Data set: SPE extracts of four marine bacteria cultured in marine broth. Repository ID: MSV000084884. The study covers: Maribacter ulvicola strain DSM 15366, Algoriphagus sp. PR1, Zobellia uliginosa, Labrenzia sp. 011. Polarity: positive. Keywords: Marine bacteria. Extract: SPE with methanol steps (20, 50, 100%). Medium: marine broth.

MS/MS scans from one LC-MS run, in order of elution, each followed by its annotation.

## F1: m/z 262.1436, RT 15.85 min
162.128 [100] C11H16N+ (C4H4O3 lost)
216.138 [84] C14H18NO+ (CH2O2 lost)
244.133 [52] C15H18NO2+ (H2O lost)
148.076 [20]
69.071 [19]
106.065 [18] C7H8N+ (C8H12O3 lost)
101.024 [16] C4H5O3+ (C11H15N lost)
94.066 [11]
163.131 [8]
262.142 [8] C15H20NO3+ precursor
Call: Level 3: related to the [M+H]+ ion of 3-[N-(4-methylphenyl)carbamoyl]propanoic acid, Cc1ccc(NC(=O)CCC(=O)O)cc1, with +C4H6 (+54.0470 Da). Likely C15H19NO3, observed as [M+H]+. The formula is firmer than the structure.

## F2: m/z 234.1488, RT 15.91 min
202.123 [100] C13H16NO+ (CH4O lost)
234.149 [12] C14H20NO2+ precursor
70.895 [12]
193.097 [6]
193.122 [4] C12H17O2+ (C2H3N lost)
Call: Composition C14H20NO2+; not identified further. (p = 0.98)

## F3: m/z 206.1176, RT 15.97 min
122.097 [100] C8H12N+ (C4H4O2 lost)
105.070 [89] C8H9+ (C4H7NO2 lost)
164.107 [88] C10H14NO+ (C2H2O lost)
188.107 [34] C12H14NO+ (H2O lost)
165.111 [19]
123.100 [13]
106.074 [11]
146.096 [6] C10H12N+ (C2H4O2 lost)
Call: Likely formula C12H15NO2 ([M+H]+, ion C12H16NO2+). (p = 0.99)

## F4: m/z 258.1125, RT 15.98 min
212.107 [100] C14H14NO+ (CH2O2 lost)
258.112 [37] C15H16NO3+ precursor
130.086 [37]
230.117 [31] C14H16NO2+ (CO lost)
213.110 [14]
123.117 [14]
97.052 [5]
216.139 [5]
69.071 [4]
215.177 [4]
Call: Composition C15H16NO3+; not identified further. (p = 1.00).
Candidates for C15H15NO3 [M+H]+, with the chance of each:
  CC1(C)CCn2cc(C(=O)C(=O)O)c3cccc1c32 4%
  tolmetin, Cc1ccc(C(=O)c2ccc(CC(=O)O)n2C)cc1 4%
  CC1(C)CCc2cccc3c(C(=O)C(=O)O)cn1c23 4%
  none of these 88%

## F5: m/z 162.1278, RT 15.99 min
162.128 [100] C11H16N+ precursor
122.097 [68] C8H12N+ (C3H4 lost)
105.070 [14] C8H9+ (C3H7N lost)
Call: Composition C11H16N+; not identified further. (p = 0.99)

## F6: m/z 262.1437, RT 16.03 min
162.127 [100] C11H16N+ (C4H4O3 lost)
216.138 [75] C14H18NO+ (CH2O2 lost)
244.133 [51] C15H18NO2+ (H2O lost)
69.070 [22] C5H9+ (C10H11NO3 lost)
148.076 [19] C9H10NO+ (C6H10O2 lost)
106.065 [16] C7H8N+ (C8H12O3 lost)
94.065 [13] C6H8N+ (C9H12O3 lost)
101.024 [13] C4H5O3+ (C11H15N lost)
160.075 [9] C10H10NO+ (C5H10O2 lost)
217.142 [9]
Call: Likely formula C15H19NO3 ([M+H]+, ion C15H20NO3+). (p = 0.98).
Candidates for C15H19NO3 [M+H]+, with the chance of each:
  4-(4-cyclopentylanilino)-4-oxobutanoic acid, O=C(O)CCC(=O)Nc1ccc(C2CCCC2)cc1 30%
  none of these 70%

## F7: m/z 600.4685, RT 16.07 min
89.060 [100] C4H9O2+
133.086 [89] C6H13O3+
415.253 [50] C18H39O10+ (C12H27N lost)
177.112 [25] C8H17O4+
130.087 [20]
134.089 [5]
74.894 [5]
335.801 [5]
181.854 [4]
299.203 [4]
Call: Composition C30H66NO10+; not identified further. Likely class: Organooxygen compounds. (p = 1.00)

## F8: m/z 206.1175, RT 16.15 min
122.097 [100] C8H12N+ (C4H4O2 lost)
105.070 [96] C8H9+ (C4H7NO2 lost)
164.107 [93] C10H14NO+ (C2H2O lost)
188.107 [45] C12H14NO+ (H2O lost)
165.111 [18]
123.100 [14]
106.073 [11]
146.096 [5] C10H12N+ (C2H4O2 lost)
Call: Likely formula C12H15NO2 ([M+H]+, ion C12H16NO2+). (p = 0.99)

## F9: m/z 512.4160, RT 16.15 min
89.060 [100] C4H9O2+
133.086 [80] C6H13O3+
327.200 [77] C14H31O8+ (C12H27N lost)
177.112 [12] C8H17O4+
130.086 [8]
127.169 [6]
107.952 [6]
106.124 [6]
88.080 [6]
383.730 [6]
Call: Likely formula C26H54O8 ([M+NH4]+, ion C26H58NO8+). (p = 0.94).
Candidates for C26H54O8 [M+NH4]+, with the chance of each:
  Dodecylheptaglycol, CCCCCCCCCCCCOCCOCCOCCOCCOCCOCCOCCO 30%
  CCCCCCCCCCC(C)OCCOCCOCCOCCOCCOCCOCCO (in silico) 5%
  none of these 65%

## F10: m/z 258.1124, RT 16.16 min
212.107 [100] C14H14NO+ (CH2O2 lost)
258.112 [35] C15H16NO3+ precursor
130.087 [27]
230.117 [24] C14H16NO2+ (CO lost)
72.045 [5] C3H6NO+ (C12H10O2 lost)
123.117 [5]
213.111 [4]
216.138 [4]
Call: Composition C15H16NO3+; not identified further. (p = 1.00).
Candidates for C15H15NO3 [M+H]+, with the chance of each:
  CC1(C)CCn2cc(C(=O)C(=O)O)c3cccc1c32 4%
  tolmetin, Cc1ccc(C(=O)c2ccc(CC(=O)O)n2C)cc1 4%
  CC1(C)CCc2cccc3c(C(=O)C(=O)O)cn1c23 4%
  none of these 88%

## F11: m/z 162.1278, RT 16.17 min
162.127 [100] C11H16N+ precursor
122.097 [71] C8H12N+ (C3H4 lost)
105.070 [13] C8H9+ (C3H7N lost)
122.059 [3]
121.064 [3]
120.081 [2]
Call: Composition C11H16N+; not identified further. (p = 0.99)

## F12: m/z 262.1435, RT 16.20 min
162.127 [100] C11H16N+ (C4H4O3 lost)
216.138 [68] C14H18NO+ (CH2O2 lost)
244.133 [56] C15H18NO2+ (H2O lost)
148.076 [20]
69.070 [18]
106.065 [16] C7H8N+ (C8H12O3 lost)
101.023 [15] C4H5O3+ (C11H15N lost)
94.066 [12]
262.143 [9] C15H20NO3+ precursor
160.076 [8]
Call: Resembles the [M+H]+ spectrum of 3-[N-(4-methylphenyl)carbamoyl]propanoic acid (Cc1ccc(NC(=O)CCC(=O)O)cc1, m/z 208.0968); the precursor differs by +C4H6. Likely C15H19NO3, observed as [M+H]+. The link is tentative.

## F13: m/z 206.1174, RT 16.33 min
122.097 [100] C8H12N+ (C4H4O2 lost)
105.070 [89] C8H9+ (C4H7NO2 lost)
164.107 [86] C10H14NO+ (C2H2O lost)
188.107 [38] C12H14NO+ (H2O lost)
165.111 [16]
123.100 [16]
106.073 [9]
146.096 [5] C10H12N+ (C2H4O2 lost)
Call: Likely formula C12H15NO2 ([M+H]+, ion C12H16NO2+). (p = 0.99)

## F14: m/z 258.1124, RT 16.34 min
212.107 [100] C14H14NO+ (CH2O2 lost)
258.113 [36] C15H16NO3+ precursor
130.086 [33]
230.117 [33] C14H16NO2+ (CO lost)
213.110 [8]
123.117 [6]
216.139 [5]
69.071 [5] C5H9+ (C10H7NO3 lost)
231.258 [4]
110.900 [3]
Call: Composition C15H16NO3+; not identified further. (p = 1.00).
Candidates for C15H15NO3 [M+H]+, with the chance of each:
  CC1(C)CCn2cc(C(=O)C(=O)O)c3cccc1c32 4%
  tolmetin, Cc1ccc(C(=O)c2ccc(CC(=O)O)n2C)cc1 4%
  CC1(C)CCc2cccc3c(C(=O)C(=O)O)cn1c23 4%
  none of these 88%

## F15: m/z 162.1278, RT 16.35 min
162.128 [100] C11H16N+ precursor
122.097 [68] C8H12N+ (C3H4 lost)
105.070 [11] C8H9+ (C3H7N lost)
70.942 [3]
97.054 [3]
122.060 [3]
70.939 [3]
121.064 [2]
Call: Composition C11H16N+; not identified further. (p = 0.99)

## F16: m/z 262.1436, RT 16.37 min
162.128 [100] C11H16N+ (C4H4O3 lost)
216.138 [70] C14H18NO+ (CH2O2 lost)
244.133 [45] C15H18NO2+ (H2O lost)
148.076 [22] C9H10NO+ (C6H10O2 lost)
69.071 [18] C5H9+ (C10H11NO3 lost)
101.024 [16] C4H5O3+ (C11H15N lost)
106.065 [14] C7H8N+ (C8H12O3 lost)
94.065 [14] C6H8N+ (C9H12O3 lost)
262.143 [10] C15H20NO3+ precursor
163.131 [9]
Call: Likely formula C15H19NO3 ([M+H]+, ion C15H20NO3+). (p = 0.98).
Candidates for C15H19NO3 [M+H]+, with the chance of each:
  4-(4-cyclopentylanilino)-4-oxobutanoic acid, O=C(O)CCC(=O)Nc1ccc(C2CCCC2)cc1 30%
  none of these 70%

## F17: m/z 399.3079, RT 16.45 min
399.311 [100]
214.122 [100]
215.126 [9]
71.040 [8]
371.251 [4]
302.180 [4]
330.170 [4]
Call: Not annotated.

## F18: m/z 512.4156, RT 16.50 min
89.060 [100] C4H9O2+
133.086 [69] C6H13O3+
327.201 [50] C14H31O8+ (C12H27N lost)
177.113 [25] C8H17O4+
495.390 [19] C26H55O8+ (NH3 lost)
85.102 [14] C6H13+
57.071 [14] C4H9+
130.086 [13]
71.086 [7] C5H11+
146.943 [4]
Call: Composition C26H58NO8+; not identified further. Likely class: Organooxygen compounds. (p = 0.99)

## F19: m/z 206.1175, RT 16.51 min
122.097 [100] C8H12N+ (C4H4O2 lost)
164.107 [93] C10H14NO+ (C2H2O lost)
105.070 [91] C8H9+ (C4H7NO2 lost)
188.107 [40] C12H14NO+ (H2O lost)
165.111 [15]
123.100 [14]
106.073 [11]
146.096 [5] C10H12N+ (C2H4O2 lost)
Call: Likely formula C12H15NO2 ([M+H]+, ion C12H16NO2+). (p = 0.99)

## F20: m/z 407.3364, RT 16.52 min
89.060 [100]
133.086 [67]
239.150 [20] C10H23O6+ (C12H24 lost)
130.086 [20]
57.071 [14] C4H9+
177.112 [12]
85.101 [8] C6H13+
111.878 [7]
101.878 [6]
99.929 [5]
Call: Composition C22H47O6+; not identified further. (p = 1.00)
